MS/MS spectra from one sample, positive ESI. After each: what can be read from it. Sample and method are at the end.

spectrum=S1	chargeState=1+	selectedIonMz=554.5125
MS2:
282.2785 / 100 <C18H36NO+>
554.5136 / 79 <C34H68NO4+ (precursor)>
264.2679 / 63 <C18H34N+>
300.2890 / 60 <C18H38NO2+>
536.5027 / 41 <C34H66NO3+ loss of H2O>
265.2519 / 30 <C18H33O+>
252.2682 / 17 <C17H34N+>
272.2579 / 11 <C16H34NO2+>
518.4924 / 7 <C34H64NO2+ loss of 2 H2O>
270.2782 / 5 <C17H36NO+>
95.0851 / 4 <C7H11+>
Result: Composition C34H68NO4+; not identified further. Retention time: 1161 s.

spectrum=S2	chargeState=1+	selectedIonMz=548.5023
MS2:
264.2680 / 100 <C18H34N+>
278.2838 / 88 <C19H36N+>
500.4817 / 45 <C34H62NO+ loss of CH4O2>
512.4821 / 35 <C35H62NO+ loss of 2 H2O>
484.4872 / 34 <C34H62N+ loss of CH2O2 + H2O>
282.2785 / 25 <C18H36NO+>
296.2942 / 21 <C19H38NO+>
530.4925 / 21 <C35H64NO2+ loss of H2O>
266.2473 / 12 <C17H32NO+>
252.2319 / 12 <C16H30NO+>
252.2683 / 11 <C17H34N+>
266.2836 / 10 <C18H36N+>
95.0851 / 5 <C7H11+>
109.1009 / 5 <C8H13+>
121.1009 / 5 <C9H13+>
548.4965 / 4 <C35H66NO3+ (precursor)>
457.4757 / 4 <C33H61+ loss of C2H5NO3>
Result: Level 3: Cer 35:3;O2 | C35H65NO3 | [M+H]+. Sum composition; the individual chains are not resolved. Retention time: 1213 s.

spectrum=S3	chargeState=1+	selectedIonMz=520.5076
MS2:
264.2679 / 100 <C18H34N+>
282.2786 / 19 <C18H36NO+>
252.2683 / 12 <C17H34N+>
236.2368 / 4 <C16H30N+>
Result: Composition C34H66NO2+; not identified further. Class: Sphingolipids. Retention time: 1273 s.

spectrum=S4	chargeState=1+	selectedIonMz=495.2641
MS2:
439.2024 / 100 <C26H32O4P+ loss of C4H8>
495.2652 / 81 <C30H40O4P+ (precursor)>
383.1401 / 49 <C22H24O4P+>
440.2062 / 12
327.0777 / 11 <C18H16O4P+>
384.1434 / 4
Result: Composition C30H40O4P+; not identified further. Class: Organic phosphoric acids and derivatives. May be an in-source fragment. Retention time: 1291 s.

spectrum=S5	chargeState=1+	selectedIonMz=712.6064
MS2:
712.6074 / 100 <C42H82NO7+ (precursor)>
474.3780 / 70 <C26H52NO6+>
456.3673 / 14 <C26H50NO5+>
236.1488 / 9 <C10H22NO5+>
Result: DGTS or DGTA betaine lipid; DGTS 32:0; C42H81NO7; [M+H]+. Retention time: 1294 s.

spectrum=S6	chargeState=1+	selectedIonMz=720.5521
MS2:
579.5327 / 100 <C37H71O4+>
184.0729 / 43 <C5H15NO4P+>
Result: Composition C39H79NO8P+; not identified further. Class: Glycerophospholipids. Retention time: 1312 s.

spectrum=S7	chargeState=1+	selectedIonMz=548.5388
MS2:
264.2678 / 100 <C18H34N+>
236.2367 / 28 <C16H30N+>
292.2993 / 20 <C20H38N+>
282.2784 / 19 <C18H36NO+>
252.2682 / 12 <C17H34N+>
278.2836 / 6 <C19H36N+>
254.2474 / 5 <C16H32NO+>
Result: ceramide; Cer 18:1;O2/18:0; C36H71NO3; [M+H-H2O]+. Retention time: 1365 s.

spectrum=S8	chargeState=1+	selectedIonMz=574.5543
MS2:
304.2990 / 100 <C21H38N+>
270.2786 / 22 <C17H36NO+>
322.3096 / 16 <C21H40NO+>
287.2729 / 9 <C21H35+>
574.5539 / 6 <C38H72NO2+ (precursor)>
366.3358 / 4 <C23H44NO2+>
Result: Composition C38H72NO2+; not identified further. Retention time: 1376 s.

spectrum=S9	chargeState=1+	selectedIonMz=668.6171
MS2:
282.2784 / 100 <C18H36NO+>
650.6065 / 59 <C41H80NO4+ loss of H2O>
264.2678 / 45 <C18H34N+>
300.2887 / 44 <C18H38NO2+>
632.5953 / 34 <C41H78NO3+ loss of 2 H2O>
265.2518 / 19 <C18H33O+>
283.2623 / 18 <C18H35O2+>
311.2934 / 17 <C20H39O2+>
252.2681 / 11 <C17H34N+>
268.2628 / 11 <C17H34NO+>
614.5855 / 6 <C41H76NO2+ loss of 3 H2O>
95.0850 / 6 <C7H11+>
318.2994 / 5 <C18H40NO3+>
250.2524 / 5 <C17H32N+>
286.2730 / 5 <C17H36NO2+>
280.2629 / 5 <C18H34NO+>
270.2782 / 4 <C17H36NO+>
410.3618 / 4 <C25H48NO3+>
668.6149 / 4 <C41H82NO5+ (precursor)>
Result: [M+H]+ of Cer 41:1;O4, C41H81NO5. Retention time: 1400 s.

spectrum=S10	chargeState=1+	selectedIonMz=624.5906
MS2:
606.5814 / 100 <C39H76NO3+ loss of H2O>
282.2785 / 24 <C18H36NO+>
352.3568 / 22 <C23H46NO+>
334.3460 / 17 <C23H44N+>
264.2678 / 16 <C18H34N+>
300.2889 / 16 <C18H38NO2+>
588.5705 / 11 <C39H74NO2+ loss of 2 H2O>
272.2579 / 11 <C16H34NO2+>
265.2520 / 8 <C18H33O+>
268.2630 / 5 <C17H34NO+>
Result: Composition C39H78NO4+; not identified further. Retention time: 1400 s.

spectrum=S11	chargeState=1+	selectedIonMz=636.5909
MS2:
636.5954 / 100 <C40H78NO4+ (precursor)>
280.2625 / 26 <C18H34NO+>
262.2521 / 23 <C18H32N+>
298.2732 / 23 <C18H36NO2+>
618.5803 / 18 <C40H76NO3+ loss of H2O>
263.2363 / 10 <C18H31O+>
356.3508 / 6 <C22H46NO2+>
245.2258 / 5 <C18H29+>
600.5693 / 3 <C40H74NO2+ loss of 2 H2O>
133.1007 / 2 <C10H13+>
250.2520 / 2 <C17H32N+>
119.0852 / 2 <C9H11+>
440.3731 / 2
95.0849 / 2 <C7H11+>
121.1006 / 2 <C9H13+>
281.2467 / 2
109.1007 / 2 <C8H13+>
135.1162 / 1 <C10H15+>
398.3610 / 1
338.3389 / 1
107.0851 / 1 <C8H11+>
97.1005 / 1 <C7H13+>
Result: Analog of Cer 40:2;O2; mass difference +15.9949, +O. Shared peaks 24, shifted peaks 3. Ion C40H78NO4+, neutral C40H77NO4. Reads as an extra oxygen (hydroxylated or oxidized form). Treat the relationship as a lead only. Retention time: 1403 s.

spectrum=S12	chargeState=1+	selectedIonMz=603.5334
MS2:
603.5320 / 100 <C39H71O4+ (precursor)>
95.0850 / 37 <C7H11+>
109.1008 / 29 <C8H13+>
135.1165 / 26 <C10H15+>
265.2521 / 25 <C18H33O+>
121.1009 / 23 <C9H13+>
97.1007 / 21 <C7H13+>
149.1322 / 15 <C11H17+>
123.1165 / 15 <C9H15+>
247.2415 / 13 <C18H31+>
111.1164 / 12 <C8H15+>
107.0851 / 7 <C8H11+>
93.0695 / 7 <C7H9+>
137.1323 / 7 <C10H17+>
163.1479 / 6 <C12H19+>
151.1478 / 5 <C11H19+>
263.2365 / 5 <C18H31O+>
165.1635 / 5 <C12H21+>
264.2680 / 4
139.1116 / 3 <C9H15O+>
153.1272 / 3 <C10H17O+>
177.1634 / 3 <C13H21+>
125.1322 / 3 <C9H17+>
111.0803 / 2 <C7H11O+>
191.1792 / 2 <C14H23+>
125.0956 / 2 <C8H13O+>
245.2255 / 2 <C18H29+>
179.1793 / 2 <C13H23+>
Result: C39H71O4+; most likely C39H72O5 as [M+H-H2O]+. No structure assigned. Class: Glycerolipids. Retention time: 1419 s.

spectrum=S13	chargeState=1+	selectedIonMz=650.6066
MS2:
650.6118 / 100 <C41H80NO4+ (precursor)>
280.2627 / 23 <C18H34NO+>
298.2733 / 21 <C18H36NO2+>
262.2522 / 21 <C18H32N+>
632.5965 / 18 <C41H78NO3+ loss of H2O>
263.2363 / 8 <C18H31O+>
245.2258 / 6 <C18H29+>
370.3669 / 4 <C23H48NO2+>
614.5864 / 3 <C41H76NO2+ loss of 2 H2O>
250.2523 / 2 <C17H32N+>
133.1008 / 2 <C10H13+>
95.0850 / 2 <C7H11+>
121.1008 / 2 <C9H13+>
454.3872 / 2
119.0852 / 2 <C9H11+>
109.1008 / 2 <C8H13+>
412.3775 / 1
135.1167 / 1 <C10H15+>
97.1004 / 1 <C7H13+>
352.3564 / 1
383.3986 / 1
268.2626 / 1 <C17H34NO+>
111.1166 / 1 <C8H15+>
123.1163 / 1 <C9H15+>
Result: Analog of Cer 40:2;O2; mass difference +30.0106, +CH2O. (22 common, 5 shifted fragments) Likely C41H79NO4, observed as [M+H]+. Retention time: 1434 s.

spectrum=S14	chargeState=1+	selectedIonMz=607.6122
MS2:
324.3256 / 100 <C21H42NO+>
341.3521 / 49 <C21H45N2O+>
323.3415 / 14 <C21H43N2+>
338.3414 / 11 <C22H44NO+>
310.3101 / 11 <C20H40NO+>
607.6111 / 9 <C39H79N2O2+ (precursor)>
327.3362 / 5 <C20H43N2O+>
355.3675 / 5 <C22H47N2O+>
Result: C39H79N2O2+; most likely C39H78N2O2 as [M+H]+. No structure assigned. Class: Fatty Acyls. Retention time: 1454 s.
Structure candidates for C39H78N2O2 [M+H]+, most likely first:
- N-[3-(octadecanoylamino)propyl]octadecanamide, CCCCCCCCCCCCCCCCCC(=O)NCCCNC(=O)CCCCCCCCCCCCCCCCC (0.13)
- something else (0.87)

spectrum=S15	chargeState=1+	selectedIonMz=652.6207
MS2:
634.6124 / 100 <C41H80NO3+ loss of H2O>
298.2734 / 48 <C18H36NO2+>
280.2627 / 44 <C18H34NO+>
262.2523 / 38 <C18H32N+>
316.2837 / 22 <C18H38NO3+>
616.6011 / 21 <C41H78NO2+ loss of 2 H2O>
354.3726 / 19 <C23H48NO+>
263.2364 / 9 <C18H31O+>
282.2789 / 5 <C18H36NO+>
95.0850 / 5 <C7H11+>
245.2264 / 5 <C18H29+>
Result: Composition C41H82NO4+; not identified further. Class: Sphingolipids. Retention time: 1455 s.

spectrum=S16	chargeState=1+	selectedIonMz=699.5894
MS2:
147.0437 / 100 <C9H7O2+>
681.6597 / 16
663.6474 / 7
296.2937 / 7
119.0487 / 5 <C8H7O+>
Result: C45H79O5+; most likely C45H78O5 as [M+H]+. No structure assigned. Retention time: 1501 s.

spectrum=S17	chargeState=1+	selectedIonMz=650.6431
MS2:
650.6361 / 100 <C42H84NO3+ (precursor)>
300.2888 / 42 <C18H38NO2+>
282.2783 / 27 <C18H36NO+>
264.2678 / 26 <C18H34N+>
368.3876 / 15 <C24H50NO+>
265.2517 / 13 <C18H33O+>
632.6305 / 11 <C42H82NO2+ loss of H2O>
252.2684 / 3 <C17H34N+>
95.0850 / 2 <C7H11+>
323.3289 / 2 <C22H43O+>
Result: Lipid: Cer 18:1;O2/24:0 (C42H83NO3, [M+H]+). Double-bond positions are not determined. Retention time: 1512 s.

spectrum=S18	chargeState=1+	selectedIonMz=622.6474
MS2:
323.3303 / 100 <C22H43O+>
267.2676 / 83 <C18H35O+>
622.6556 / 15
295.2990 / 5 <C20H39O+>
Result: Ion formula probably C41H84NO2+. Retention time: 1515 s.

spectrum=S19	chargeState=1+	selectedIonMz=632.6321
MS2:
264.2679 / 100 <C18H34N+>
282.2786 / 20 <C18H36NO+>
252.2682 / 12 <C17H34N+>
320.3305 / 5 <C22H42N+>
632.6370 / 4 <C42H82NO2+ (precursor)>
Result: Composition C42H82NO2+; not identified further. Class: Sphingolipids. Retention time: 1536 s.

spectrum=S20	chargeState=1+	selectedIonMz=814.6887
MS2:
536.2723 / 100
535.2673 / 90
543.4393 / 27 <C35H59O4+>
559.4713 / 21 <C36H63O4+>
534.2630 / 19
796.7947 / 18
531.4401 / 18 <C34H59O4+>
184.0729 / 12
109.1006 / 12 <C8H13+>
135.1167 / 12 <C10H15+>
296.3299 / 11 <C20H42N+>
95.0850 / 10 <C7H11+>
545.4542 / 8 <C35H61O4+>
121.1010 / 8 <C9H13+>
519.4416 / 6
107.0852 / 6 <C8H11+>
571.4693 / 5 <C37H63O4+>
123.1161 / 5 <C9H15+>
237.2218 / 4
111.1165 / 4 <C8H15+>
137.1325 / 4 <C10H17+>
149.1322 / 4 <C11H17+>
Result: triacylglycerol; TG 48:5; C51H88O6; [M+NH4]+. Retention time: 1555 s.

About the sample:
Source given for the study: soil microbial community
Instrument: LTQ Orbitrap Velos Pro
Study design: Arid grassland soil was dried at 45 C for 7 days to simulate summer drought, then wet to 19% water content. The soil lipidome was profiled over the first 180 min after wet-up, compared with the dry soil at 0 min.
Sample metadata: material: arid grassland soil; treatment: dry soil, no rewetting; method: LC-MS/MS positive mode, reversed-phase lipidomics; time: 0 min after wet-up
Data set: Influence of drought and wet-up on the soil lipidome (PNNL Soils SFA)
